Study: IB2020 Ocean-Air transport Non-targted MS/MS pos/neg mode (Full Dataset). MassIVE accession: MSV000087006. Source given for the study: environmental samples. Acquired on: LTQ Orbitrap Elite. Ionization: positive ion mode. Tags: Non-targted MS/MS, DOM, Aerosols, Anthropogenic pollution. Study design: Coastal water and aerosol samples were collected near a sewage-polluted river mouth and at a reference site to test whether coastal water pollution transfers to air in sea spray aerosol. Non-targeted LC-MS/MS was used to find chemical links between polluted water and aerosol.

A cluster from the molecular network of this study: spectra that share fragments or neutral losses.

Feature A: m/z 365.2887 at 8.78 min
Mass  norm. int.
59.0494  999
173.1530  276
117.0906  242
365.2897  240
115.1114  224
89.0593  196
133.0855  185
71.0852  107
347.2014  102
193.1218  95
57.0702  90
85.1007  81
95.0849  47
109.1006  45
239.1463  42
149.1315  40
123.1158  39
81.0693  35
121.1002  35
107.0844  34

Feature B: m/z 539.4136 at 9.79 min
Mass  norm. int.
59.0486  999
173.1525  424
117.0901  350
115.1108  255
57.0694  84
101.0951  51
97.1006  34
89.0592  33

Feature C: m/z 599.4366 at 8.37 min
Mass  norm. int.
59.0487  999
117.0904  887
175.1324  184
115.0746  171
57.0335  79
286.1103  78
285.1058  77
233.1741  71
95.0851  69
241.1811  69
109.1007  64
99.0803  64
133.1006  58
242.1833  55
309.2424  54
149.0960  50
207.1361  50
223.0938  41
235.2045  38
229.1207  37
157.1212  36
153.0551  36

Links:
C - B: 60.0231 (+C2H4O2)
B - A: 174.1248 (+C9H18O3)

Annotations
C: Assigned ions: 175.1324 C9H19O3+, 117.0904 C6H13O2+, 115.0746 C6H11O2+, 59.0487 C3H7O+. Formula C30H62O11, ion [M+H]+. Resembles PPG (10) (CC(O)COC(C)COC(C)COC(C)COC(C)COC(C)COC(C)COC(C)COC(C)COC(C)CO) but not peak for peak; possibly an isomer. Belongs to Organic oxygen compounds > Organooxygen compounds.
B: Peaks explained: 173.1525 C10H21O2+, 117.0901 C6H13O2+, 115.1108 C7H15O+, 101.0951 C6H13O+, 59.0486 C3H7O+, 57.0694 C4H9+. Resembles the [M+H]+ spectrum of PPG (9) (CC(O)COC(C)COC(C)COC(C)COC(C)COC(C)COC(C)COC(C)COC(C)CO, m/z 541.3946); the precursor differs by +CH2 -O. So [M+H]+ of C28H58O9. The formula is firmer than the structure.
A: C19H41O6+; most likely C19H40O6 as [M+H]+. No structure assigned. Likely class: Organooxygen compounds.
